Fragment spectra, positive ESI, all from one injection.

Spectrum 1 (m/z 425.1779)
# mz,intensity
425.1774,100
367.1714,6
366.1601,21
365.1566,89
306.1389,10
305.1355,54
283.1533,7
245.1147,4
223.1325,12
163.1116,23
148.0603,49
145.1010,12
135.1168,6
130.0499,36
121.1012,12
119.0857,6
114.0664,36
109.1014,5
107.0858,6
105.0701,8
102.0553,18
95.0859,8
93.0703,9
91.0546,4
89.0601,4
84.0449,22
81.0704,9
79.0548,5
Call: Ion C19H30NaO9+, likely [M+Na]+ of C19H30O9; structure open. (p = 0.98). Retention 3.7 min.
Fragment ions: 79.0548: C6H7+ | 81.0704: C6H9+ | 89.0601: C4H9O2+ | 91.0546: C7H7+ | 93.0703: C7H9+ | 95.0859: C7H11+ | 105.0701: C8H9+ | 107.0858: C8H11+ | 109.1014: C8H13+ | 119.0857: C9H11+ | 135.1168: C10H15+ | 145.1010: C11H13+ | 163.1116: C11H15O+ | 223.1325: C13H19O3+ | 245.1147: C13H18NaO3+ (loss of C6H12O6) | 305.1355: C15H22NaO5+ (loss of C4H8O4) | 365.1566: C17H26NaO7+ (loss of C2H4O2) | 425.1774: precursor

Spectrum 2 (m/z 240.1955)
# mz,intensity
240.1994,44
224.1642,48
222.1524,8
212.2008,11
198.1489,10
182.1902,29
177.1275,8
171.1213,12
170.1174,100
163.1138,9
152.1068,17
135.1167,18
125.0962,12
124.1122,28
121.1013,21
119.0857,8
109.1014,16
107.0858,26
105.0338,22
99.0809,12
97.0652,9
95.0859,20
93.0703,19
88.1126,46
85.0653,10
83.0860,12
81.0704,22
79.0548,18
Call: Ion formula C14H26NO2+; adduct and structure open. (p = 0.97). Retention 3.8 min.
Fragment ions: 79.0548: C6H7+ (loss of C8H19NO2) | 81.0704: C6H9+ (loss of C8H17NO2) | 83.0860: C6H11+ (loss of C8H15NO2) | 85.0653: C5H9O+ (loss of C9H17NO) | 88.1126: C5H14N+ (loss of C9H12O2) | 93.0703: C7H9+ (loss of C7H17NO2) | 95.0859: C7H11+ (loss of C7H15NO2) | 97.0652: C6H9O+ (loss of C8H17NO) | 99.0809: C6H11O+ (loss of C8H15NO) | 105.0338: C7H5O+ (loss of C7H21NO) | 107.0858: C8H11+ (loss of C6H15NO2) | 109.1014: C8H13+ (loss of C6H13NO2) | 119.0857: C9H11+ (loss of C5H15NO2) | 124.1122: C8H14N+ (loss of C6H12O2) | 125.0962: C8H13O+ (loss of C6H13NO) | 135.1167: C10H15+ (loss of C4H11NO2) | 152.1068: C9H14NO+ (loss of C5H12O) | 170.1174: C9H16NO2+ (loss of C5H10) | 177.1275: C12H17O+ (loss of C2H9NO) | 182.1902: C12H24N+ (loss of C2H2O2) | 198.1489: C11H20NO2+ (loss of C3H6) | 212.2008: C13H26NO+ (loss of CO) | 224.1642: C13H22NO2+ (loss of CH4)

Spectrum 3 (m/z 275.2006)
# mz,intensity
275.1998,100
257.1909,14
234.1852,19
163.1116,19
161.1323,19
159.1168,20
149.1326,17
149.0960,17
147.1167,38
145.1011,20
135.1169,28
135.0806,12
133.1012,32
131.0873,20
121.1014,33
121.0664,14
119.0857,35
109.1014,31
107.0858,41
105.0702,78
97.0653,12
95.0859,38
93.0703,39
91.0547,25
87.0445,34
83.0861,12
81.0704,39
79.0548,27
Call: The ion is best explained as C18H27O2+. Retention 3.7 min.
Fragment ions: 79.0548: C6H7+ (loss of C12H20O2) | 81.0704: C6H9+ (loss of C12H18O2) | 83.0861: C6H11+ (loss of C12H16O2) | 87.0445: C4H7O2+ (loss of C14H20) | 91.0547: C7H7+ (loss of C11H20O2) | 93.0703: C7H9+ (loss of C11H18O2) | 95.0859: C7H11+ (loss of C11H16O2) | 97.0653: C6H9O+ (loss of C12H18O) | 105.0702: C8H9+ (loss of C10H18O2) | 107.0858: C8H11+ (loss of C10H16O2) | 109.1014: C8H13+ (loss of C10H14O2) | 119.0857: C9H11+ (loss of C9H16O2) | 135.0806: C9H11O+ (loss of C9H16O) | 135.1169: C10H15+ (loss of C8H12O2) | 145.1011: C11H13+ (loss of C7H14O2) | 147.1167: C11H15+ (loss of C7H12O2) | 149.0960: C10H13O+ (loss of C8H14O) | 149.1326: C11H17+ (loss of C7H10O2) | 159.1168: C12H15+ (loss of C6H12O2) | 161.1323: C12H17+ (loss of C6H10O2) | 163.1116: C11H15O+ (loss of C7H12O) | 257.1909: C18H25O+ (loss of H2O) | 275.1998: precursor

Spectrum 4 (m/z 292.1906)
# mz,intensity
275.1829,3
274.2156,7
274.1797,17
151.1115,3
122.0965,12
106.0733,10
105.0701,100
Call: Ion C17H26NO3+, likely [M+H]+ of C17H25NO3; structure open. Class: Fatty Acyls. (p = 0.92). Retention 3.8 min.
Chance of each structure for C17H25NO3 [M+H]+: 9-oxo-9-(2-phenylethylamino)nonanoic acid, O=C(O)CCCCCCCC(=O)NCCc1ccccc1 (in silico) (0.21) | 9-hydroxy-8-oxo-N-(2-phenylethyl)nonanamide, O=C(CO)CCCCCCC(=O)NCCc1ccccc1 (0.05) | something else (0.74)
Fragment ions: 105.0701: C8H9+ (loss of C9H17NO3) | 122.0965: C8H12N+ (loss of C9H14O3) | 274.1797: C17H24NO2+ (loss of H2O)

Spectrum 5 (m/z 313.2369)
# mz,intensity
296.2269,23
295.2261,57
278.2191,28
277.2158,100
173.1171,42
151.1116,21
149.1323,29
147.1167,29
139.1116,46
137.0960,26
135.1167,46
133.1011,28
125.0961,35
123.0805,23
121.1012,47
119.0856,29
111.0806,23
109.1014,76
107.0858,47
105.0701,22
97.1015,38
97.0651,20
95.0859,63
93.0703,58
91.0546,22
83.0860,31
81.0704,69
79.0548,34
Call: Ion formula C18H33O4+; adduct and structure open. (p = 1.00). Retention 3.8 min.
Fragment ions: 79.0548: C6H7+ | 81.0704: C6H9+ | 83.0860: C6H11+ | 91.0546: C7H7+ | 93.0703: C7H9+ | 95.0859: C7H11+ | 97.0651: C6H9O+ | 97.1015: C7H13+ | 105.0701: C8H9+ | 107.0858: C8H11+ | 109.1014: C8H13+ | 111.0806: C7H11O+ | 119.0856: C9H11+ (loss of C9H22O4) | 123.0805: C8H11O+ (loss of C10H22O3) | 125.0961: C8H13O+ (loss of C10H20O3) | 135.1167: C10H15+ (loss of C8H18O4) | 137.0960: C9H13O+ (loss of C9H20O3) | 139.1116: C9H15O+ (loss of C9H18O3) | 147.1167: C11H15+ (loss of C7H18O4) | 149.1323: C11H17+ (loss of C7H16O4) | 151.1116: C10H15O+ (loss of C8H18O3) | 173.1171: C9H17O3+ (loss of C9H16O) | 277.2158: C18H29O2+ (loss of 2 H2O) | 295.2261: C18H31O3+ (loss of H2O)

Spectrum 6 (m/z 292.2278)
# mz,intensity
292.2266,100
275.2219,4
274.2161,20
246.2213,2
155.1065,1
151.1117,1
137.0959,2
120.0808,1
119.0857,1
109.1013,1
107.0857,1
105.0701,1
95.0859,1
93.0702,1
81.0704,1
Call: Ion formula C18H30NO2+; adduct and structure open. (p = 0.99). Retention 3.5 min.
Fragment ions: 93.0702: C7H9+ (loss of C11H21NO2) | 95.0859: C7H11+ (loss of C11H19NO2) | 105.0701: C8H9+ (loss of C10H21NO2) | 119.0857: C9H11+ (loss of C9H19NO2) | 120.0808: C8H10N+ (loss of C10H20O2) | 137.0959: C9H13O+ (loss of C9H17NO) | 151.1117: C10H15O+ (loss of C8H15NO) | 155.1065: C9H15O2+ (loss of C9H15N) | 246.2213: C17H28N+ (loss of CH2O2) | 274.2161: C18H28NO+ (loss of H2O) | 292.2266: precursor

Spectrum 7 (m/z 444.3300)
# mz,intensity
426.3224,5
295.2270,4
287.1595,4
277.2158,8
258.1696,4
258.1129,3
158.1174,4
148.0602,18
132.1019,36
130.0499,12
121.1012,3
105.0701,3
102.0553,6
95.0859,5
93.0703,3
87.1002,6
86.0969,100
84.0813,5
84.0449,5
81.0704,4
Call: Ion C24H46NO6+, likely [M+H]+ of C24H45NO6; structure open. Class: Carboxylic acids and derivatives. (p = 0.83). Retention 3.9 min.
Fragment ions: 81.0704: C6H9+ | 84.0449: C4H6NO+ | 84.0813: C5H10N+ | 86.0969: C5H12N+ | 95.0859: C7H11+ | 102.0553: C4H8NO2+ | 130.0499: C5H8NO3+ | 132.1019: C6H14NO2+ | 148.0602: C5H10NO4+ | 258.1696: C13H24NO4+ (loss of C11H22O2) | 295.2270: C18H31O3+ (loss of C6H15NO3) | 426.3224: C24H44NO5+ (loss of H2O)

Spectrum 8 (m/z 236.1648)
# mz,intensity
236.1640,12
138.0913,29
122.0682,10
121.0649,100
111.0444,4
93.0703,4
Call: Ion C14H22NO2+, likely [M+H]+ of C14H21NO2; structure open. Class: Phenols. (p = 0.97). Retention 3.5 min.
Chance of each structure for C14H21NO2 [M+H]+: N-hexanoyltyramine, CCCCCC(=O)NCCc1ccc(O)cc1 (0.30) | something else (0.70)
Fragment ions: 111.0444: C6H7O2+ (loss of C8H15N) | 121.0649: C8H9O+ (loss of C6H13NO) | 138.0913: C8H12NO+ (loss of C6H10O) | 236.1640: precursor

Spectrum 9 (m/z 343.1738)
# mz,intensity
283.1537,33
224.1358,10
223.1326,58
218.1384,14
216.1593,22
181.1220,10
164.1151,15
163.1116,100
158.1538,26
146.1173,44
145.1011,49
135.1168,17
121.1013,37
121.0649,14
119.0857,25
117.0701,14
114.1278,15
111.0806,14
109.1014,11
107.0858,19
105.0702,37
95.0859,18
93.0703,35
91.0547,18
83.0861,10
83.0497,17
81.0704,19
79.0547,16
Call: Ion C17H27O7+, likely [M+H]+ of C17H26O7; structure open. Class: Carboxylic acids and derivatives. (p = 0.99). Retention 3.7 min.
Fragment ions: 79.0547: C6H7+ | 81.0704: C6H9+ | 83.0497: C5H7O+ | 83.0861: C6H11+ | 91.0547: C7H7+ | 93.0703: C7H9+ | 95.0859: C7H11+ | 105.0702: C8H9+ | 107.0858: C8H11+ | 109.1014: C8H13+ | 111.0806: C7H11O+ | 117.0701: C9H9+ | 119.0857: C9H11+ | 121.0649: C8H9O+ | 135.1168: C10H15+ | 145.1011: C11H13+ (loss of C6H14O7) | 163.1116: C11H15O+ (loss of C6H12O6) | 181.1220: C11H17O2+ (loss of C6H10O5) | 223.1326: C13H19O3+ (loss of C4H8O4) | 283.1537: C15H23O5+ (loss of C2H4O2)

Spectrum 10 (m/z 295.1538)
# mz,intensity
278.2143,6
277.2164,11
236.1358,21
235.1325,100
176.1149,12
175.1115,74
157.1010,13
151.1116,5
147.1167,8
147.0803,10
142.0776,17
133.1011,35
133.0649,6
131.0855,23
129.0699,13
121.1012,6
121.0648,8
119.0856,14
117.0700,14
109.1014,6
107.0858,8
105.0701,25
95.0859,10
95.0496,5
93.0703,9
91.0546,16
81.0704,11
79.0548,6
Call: Ion C16H23O5+, likely [M+H]+ of C16H22O5; structure open. (p = 0.93). Retention 3.9 min.
Fragment ions: 79.0548: C6H7+ | 81.0704: C6H9+ | 91.0546: C7H7+ | 93.0703: C7H9+ | 95.0496: C6H7O+ | 95.0859: C7H11+ | 105.0701: C8H9+ (loss of C8H14O5) | 107.0858: C8H11+ (loss of C8H12O5) | 109.1014: C8H13+ (loss of C8H10O5) | 117.0700: C9H9+ (loss of C7H14O5) | 119.0856: C9H11+ (loss of C7H12O5) | 121.0648: C8H9O+ (loss of C8H14O4) | 129.0699: C10H9+ (loss of C6H14O5) | 131.0855: C10H11+ (loss of C6H12O5) | 133.0649: C9H9O+ (loss of C7H14O4) | 142.0776: C11H10+• | 147.0803: C10H11O+ (loss of C6H12O4) | 147.1167: C11H15+ (loss of C5H8O5) | 151.1116: C10H15O+ (loss of C6H8O4) | 157.1010: C12H13+ (loss of C4H10O5) | 175.1115: C12H15O+ (loss of C4H8O4) | 235.1325: C14H19O3+ (loss of C2H4O2)

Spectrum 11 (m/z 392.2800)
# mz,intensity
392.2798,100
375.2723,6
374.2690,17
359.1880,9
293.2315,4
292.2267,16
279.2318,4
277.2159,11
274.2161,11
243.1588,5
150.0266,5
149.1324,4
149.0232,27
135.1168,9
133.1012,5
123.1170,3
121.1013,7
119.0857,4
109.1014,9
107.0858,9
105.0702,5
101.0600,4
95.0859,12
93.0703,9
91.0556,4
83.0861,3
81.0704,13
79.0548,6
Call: Formula only (level 4): ion C23H38NO4+; adduct uncertain. Retention 3.8 min.
Fragment ions: 79.0548: C6H7+ | 81.0704: C6H9+ | 83.0861: C6H11+ | 93.0703: C7H9+ | 95.0859: C7H11+ | 101.0600: C5H9O2+ | 105.0702: C8H9+ | 107.0858: C8H11+ | 109.1014: C8H13+ | 119.0857: C9H11+ | 123.1170: C9H15+ | 135.1168: C10H15+ | 149.0232: C8H5O3+ | 149.1324: C11H17+ | 243.1588: C13H23O4+ (loss of C10H15N) | 274.2161: C18H28NO+ (loss of C5H10O3) | 277.2159: C18H29O2+ (loss of C5H9NO2) | 279.2318: C18H31O2+ (loss of C5H7NO2) | 292.2267: C18H30NO2+ (loss of C5H8O2) | 374.2690: C23H36NO3+ (loss of H2O) | 392.2798: precursor

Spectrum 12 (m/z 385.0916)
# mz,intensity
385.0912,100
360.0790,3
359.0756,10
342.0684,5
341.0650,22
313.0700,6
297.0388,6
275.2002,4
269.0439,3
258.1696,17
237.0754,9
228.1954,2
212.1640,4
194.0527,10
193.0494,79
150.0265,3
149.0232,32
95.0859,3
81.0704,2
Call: Ion formula C20H17O8+; adduct and structure open. (p = 0.98). Retention 3.8 min.
Fragment ions: 149.0232: C8H5O3+ | 193.0494: C10H9O4+ (loss of C10H8O4) | 237.0754: C12H13O5+ (loss of C8H4O3) | 269.0439: C15H9O5+ (loss of C5H8O3) | 297.0388: C16H9O6+ (loss of C4H8O2) | 313.0700: C17H13O6+ (loss of C3H4O2) | 341.0650: C18H13O7+ (loss of C2H4O) | 359.0756: C18H15O8+ (loss of C2H2) | 385.0912: precursor

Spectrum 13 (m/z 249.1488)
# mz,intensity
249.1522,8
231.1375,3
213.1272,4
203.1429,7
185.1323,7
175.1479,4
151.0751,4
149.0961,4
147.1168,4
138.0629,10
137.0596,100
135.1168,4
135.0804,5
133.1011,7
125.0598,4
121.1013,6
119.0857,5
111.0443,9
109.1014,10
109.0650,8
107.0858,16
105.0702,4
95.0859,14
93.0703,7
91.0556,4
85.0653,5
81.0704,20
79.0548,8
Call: Ion C15H21O3+, likely [M+H]+ of C15H20O3; structure open. (p = 0.78). Retention 3.7 min.
Fragment ions: 79.0548: C6H7+ (loss of C9H14O3) | 81.0704: C6H9+ (loss of C9H12O3) | 85.0653: C5H9O+ (loss of C10H12O2) | 93.0703: C7H9+ (loss of C8H12O3) | 95.0859: C7H11+ (loss of C8H10O3) | 105.0702: C8H9+ (loss of C7H12O3) | 107.0858: C8H11+ (loss of C7H10O3) | 109.0650: C7H9O+ (loss of C8H12O2) | 109.1014: C8H13+ (loss of C7H8O3) | 111.0443: C6H7O2+ (loss of C9H14O) | 119.0857: C9H11+ (loss of C6H10O3) | 135.0804: C9H11O+ (loss of C6H10O2) | 135.1168: C10H15+ (loss of C5H6O3) | 137.0596: C8H9O2+ (loss of C7H12O) | 175.1479: C13H19+ (loss of C2H2O3) | 185.1323: C14H17+ (loss of CH2O2 + H2O) | 203.1429: C14H19O+ (loss of CH2O2) | 213.1272: C15H17O+ (loss of 2 H2O)

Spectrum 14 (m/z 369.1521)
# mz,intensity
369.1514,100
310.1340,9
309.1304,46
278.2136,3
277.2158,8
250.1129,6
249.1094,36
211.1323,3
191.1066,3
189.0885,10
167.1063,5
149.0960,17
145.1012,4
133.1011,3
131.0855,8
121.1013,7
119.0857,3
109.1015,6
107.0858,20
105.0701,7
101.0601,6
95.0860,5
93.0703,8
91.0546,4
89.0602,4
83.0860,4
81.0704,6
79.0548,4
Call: Ion formula C16H26NaO8+; adduct and structure open. Another ion of the same compound would help confirm this. (p = 0.92). Retention 3.6 min.
Fragment ions: 79.0548: C6H7+ | 81.0704: C6H9+ | 83.0860: C6H11+ | 89.0602: C4H9O2+ | 91.0546: C7H7+ | 93.0703: C7H9+ | 95.0860: C7H11+ | 101.0601: C5H9O2+ | 105.0701: C8H9+ | 107.0858: C8H11+ | 109.1015: C8H13+ | 119.0857: C9H11+ | 131.0855: C10H11+ | 145.1012: C11H13+ | 149.0960: C10H13O+ | 167.1063: C10H15O2+ | 189.0885: C10H14NaO2+ (loss of C6H12O6) | 191.1066: C12H15O2+ (loss of C4H11NaO6) | 211.1323: C12H19O3+ (loss of C4H7NaO5) | 249.1094: C12H18NaO4+ (loss of C4H8O4) | 309.1304: C14H22NaO6+ (loss of C2H4O2) | 369.1514: precursor

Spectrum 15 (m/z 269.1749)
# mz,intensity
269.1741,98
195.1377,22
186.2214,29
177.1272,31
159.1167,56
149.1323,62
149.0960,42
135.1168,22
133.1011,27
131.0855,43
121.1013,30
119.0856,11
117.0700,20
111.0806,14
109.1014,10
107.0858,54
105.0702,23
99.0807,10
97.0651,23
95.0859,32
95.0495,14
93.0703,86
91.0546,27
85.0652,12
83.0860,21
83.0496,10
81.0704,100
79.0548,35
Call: Ion formula C15H25O4+; adduct and structure open. (p = 1.00). Retention 3.5 min.
Fragment ions: 79.0548: C6H7+ (loss of C9H18O4) | 81.0704: C6H9+ (loss of C9H16O4) | 83.0496: C5H7O+ (loss of C10H18O3) | 83.0860: C6H11+ (loss of C9H14O4) | 85.0652: C5H9O+ (loss of C10H16O3) | 91.0546: C7H7+ (loss of C8H18O4) | 93.0703: C7H9+ (loss of C8H16O4) | 95.0495: C6H7O+ (loss of C9H18O3) | 95.0859: C7H11+ (loss of C8H14O4) | 97.0651: C6H9O+ (loss of C9H16O3) | 99.0807: C6H11O+ (loss of C9H14O3) | 105.0702: C8H9+ (loss of C7H16O4) | 107.0858: C8H11+ (loss of C7H14O4) | 109.1014: C8H13+ (loss of C7H12O4) | 111.0806: C7H11O+ (loss of C8H14O3) | 117.0700: C9H9+ (loss of C6H16O4) | 119.0856: C9H11+ (loss of C6H14O4) | 131.0855: C10H11+ (loss of C5H14O4) | 135.1168: C10H15+ (loss of C5H10O4) | 149.0960: C10H13O+ (loss of C5H12O3) | 149.1323: C11H17+ (loss of C4H8O4) | 159.1167: C12H15+ (loss of C3H10O4) | 177.1272: C12H17O+ (loss of C3H8O3) | 195.1377: C12H19O2+ (loss of C3H6O2) | 269.1741: precursor

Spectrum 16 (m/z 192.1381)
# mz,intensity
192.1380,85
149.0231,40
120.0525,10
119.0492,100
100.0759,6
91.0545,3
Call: Ion formula C12H18NO+; adduct and structure open. (p = 0.99). Retention 3.9 min.
Fragment ions: 100.0759: C5H10NO+ (loss of C7H8) | 119.0492: C8H7O+ (loss of C4H11N) | 192.1380: precursor

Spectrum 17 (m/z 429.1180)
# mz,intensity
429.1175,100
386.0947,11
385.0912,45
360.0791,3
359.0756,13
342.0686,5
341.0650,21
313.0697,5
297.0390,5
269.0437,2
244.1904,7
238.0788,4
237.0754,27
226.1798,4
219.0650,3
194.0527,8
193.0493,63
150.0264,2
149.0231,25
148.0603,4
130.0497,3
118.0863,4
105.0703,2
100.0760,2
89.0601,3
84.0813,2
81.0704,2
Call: Ion C22H21O9+, likely [M+H]+ of C22H20O9; structure open. Class: Carboxylic acids and derivatives. (p = 0.90). Retention 3.9 min.
Chance of each structure for C22H20O9 [M+H]+: O=C1OCCOCCOC(=O)c2ccc(cc2)C(=O)OCCOC(=O)c2ccc1cc2 (0.52) | O=C1OCCOCCOC(=O)c2cccc(c2)C(=O)OCCOC(=O)c2cccc1c2 (0.08) | something else (0.40)
Fragment ions: 89.0601: C4H9O2+ | 149.0231: C8H5O3+ | 193.0493: C10H9O4+ | 219.0650: C12H11O4+ | 237.0754: C12H13O5+ (loss of C10H8O4) | 297.0390: C16H9O6+ (loss of C6H12O3) | 313.0697: C17H13O6+ (loss of C5H8O3) | 341.0650: C18H13O7+ (loss of C4H8O2) | 359.0756: C18H15O8+ (loss of C4H6O) | 385.0912: C20H17O8+ (loss of C2H4O) | 429.1175: precursor

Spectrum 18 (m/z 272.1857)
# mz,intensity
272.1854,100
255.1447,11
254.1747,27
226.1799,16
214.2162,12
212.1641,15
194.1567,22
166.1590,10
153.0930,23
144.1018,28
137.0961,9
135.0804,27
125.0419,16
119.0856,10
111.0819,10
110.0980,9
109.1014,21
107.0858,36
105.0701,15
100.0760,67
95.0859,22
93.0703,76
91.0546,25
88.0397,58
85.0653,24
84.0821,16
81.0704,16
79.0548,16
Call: Best ion formula, uncertain: C14H26NO4+. (p = 0.74). Retention 3.6 min.
Fragment ions: 79.0548: C6H7+ (loss of C8H19NO4) | 81.0704: C6H9+ (loss of C8H17NO4) | 85.0653: C5H9O+ (loss of C9H17NO3) | 88.0397: C3H6NO2+ (loss of C11H20O2) | 91.0546: C7H7+ (loss of C7H19NO4) | 93.0703: C7H9+ (loss of C7H17NO4) | 95.0859: C7H11+ (loss of C7H15NO4) | 100.0760: C5H10NO+ (loss of C9H16O3) | 105.0701: C8H9+ (loss of C6H17NO4) | 107.0858: C8H11+ (loss of C6H15NO4) | 109.1014: C8H13+ (loss of C6H13NO4) | 119.0856: C9H11+ (loss of C5H15NO4) | 135.0804: C9H11O+ (loss of C5H15NO3) | 137.0961: C9H13O+ (loss of C5H13NO3) | 144.1018: C7H14NO2+ (loss of C7H12O2) | 166.1590: C11H20N+ (loss of C3H6O4) | 212.1641: C12H22NO2+ (loss of C2H4O2) | 226.1799: C13H24NO2+ (loss of CH2O2) | 254.1747: C14H24NO3+ (loss of H2O) | 272.1854: precursor

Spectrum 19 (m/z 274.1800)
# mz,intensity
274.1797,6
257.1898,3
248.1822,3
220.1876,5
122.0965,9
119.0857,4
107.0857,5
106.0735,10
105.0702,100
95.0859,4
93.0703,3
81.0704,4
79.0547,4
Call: Ion formula C17H24NO2+; adduct and structure open. (p = 0.99). Retention 3.8 min.
Fragment ions: 95.0859: C7H11+ (loss of C10H13NO2) | 105.0702: C8H9+ (loss of C9H15NO2) | 107.0857: C8H11+ (loss of C9H13NO2) | 122.0965: C8H12N+ (loss of C9H12O2) | 274.1797: precursor

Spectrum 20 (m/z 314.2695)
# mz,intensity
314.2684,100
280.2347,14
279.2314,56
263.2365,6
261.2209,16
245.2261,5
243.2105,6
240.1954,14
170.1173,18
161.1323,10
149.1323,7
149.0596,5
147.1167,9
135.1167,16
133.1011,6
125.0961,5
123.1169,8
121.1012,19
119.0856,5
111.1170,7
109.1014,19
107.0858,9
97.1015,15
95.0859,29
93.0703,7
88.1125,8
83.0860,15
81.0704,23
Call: Ion formula C18H36NO3+; adduct and structure open. (p = 1.00). Retention 3.5 min.
Fragment ions: 81.0704: C6H9+ | 83.0860: C6H11+ | 93.0703: C7H9+ | 95.0859: C7H11+ | 97.1015: C7H13+ | 107.0858: C8H11+ | 109.1014: C8H13+ | 111.1170: C8H15+ | 119.0856: C9H11+ (loss of C9H25NO3) | 123.1169: C9H15+ (loss of C9H21NO3) | 125.0961: C8H13O+ (loss of C10H23NO2) | 135.1167: C10H15+ (loss of C8H21NO3) | 147.1167: C11H15+ (loss of C7H21NO3) | 149.1323: C11H17+ (loss of C7H19NO3) | 161.1323: C12H17+ (loss of C6H19NO3) | 170.1173: C9H16NO2+ (loss of C9H20O) | 240.1954: C14H26NO2+ (loss of C4H10O) | 243.2105: C18H27+ (loss of H9NO3) | 261.2209: C18H29O+ (loss of 2 H2O + NH3) | 279.2314: C18H31O2+ (loss of H2O + NH3) | 314.2684: precursor

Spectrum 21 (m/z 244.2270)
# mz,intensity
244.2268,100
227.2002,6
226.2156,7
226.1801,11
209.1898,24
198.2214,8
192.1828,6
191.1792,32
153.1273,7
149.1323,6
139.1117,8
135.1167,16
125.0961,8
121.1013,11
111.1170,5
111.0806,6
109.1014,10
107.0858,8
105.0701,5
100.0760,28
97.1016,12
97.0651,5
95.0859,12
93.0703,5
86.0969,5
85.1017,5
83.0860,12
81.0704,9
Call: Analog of FA 14:1; mass difference +17.0265, +H3N. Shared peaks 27, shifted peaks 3. That gives C14H30NO2+. The scaffold is a hypothesis. Retention 3.8 min.
Fragment ions: 81.0704: C6H9+ (loss of C8H21NO2) | 83.0860: C6H11+ (loss of C8H19NO2) | 85.1017: C6H13+ (loss of C8H17NO2) | 86.0969: C5H12N+ (loss of C9H18O2) | 93.0703: C7H9+ (loss of C7H21NO2) | 95.0859: C7H11+ (loss of C7H19NO2) | 97.0651: C6H9O+ (loss of C8H21NO) | 97.1016: C7H13+ (loss of C7H17NO2) | 100.0760: C5H10NO+ (loss of C9H20O) | 107.0858: C8H11+ (loss of C6H19NO2) | 109.1014: C8H13+ (loss of C6H17NO2) | 111.0806: C7H11O+ (loss of C7H19NO) | 111.1170: C8H15+ (loss of C6H15NO2) | 125.0961: C8H13O+ (loss of C6H17NO) | 149.1323: C11H17+ (loss of C3H13NO2) | 191.1792: C14H23+ (loss of 2 H2O + NH3) | 209.1898: C14H25O+ (loss of H2O + NH3) | 244.2268: precursor

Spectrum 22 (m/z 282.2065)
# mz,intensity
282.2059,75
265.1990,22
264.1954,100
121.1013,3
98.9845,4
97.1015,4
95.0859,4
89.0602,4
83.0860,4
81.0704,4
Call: Ion formula C16H28NO3+; adduct and structure open. (p = 1.00). Retention 3.6 min.
Fragment ions: 83.0860: C6H11+ (loss of C10H17NO3) | 95.0859: C7H11+ (loss of C9H17NO3) | 97.1015: C7H13+ (loss of C9H15NO3) | 264.1954: C16H26NO2+ (loss of H2O) | 282.2059: precursor

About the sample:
Sample origin: Homo sapiens
Mass spectrometer: Q Exactive
Preparation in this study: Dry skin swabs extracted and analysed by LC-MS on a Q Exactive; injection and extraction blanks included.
Sample: time: 14 days since placement; material: skin swab, left hip (dry swab); clinical group: post rupture
Study: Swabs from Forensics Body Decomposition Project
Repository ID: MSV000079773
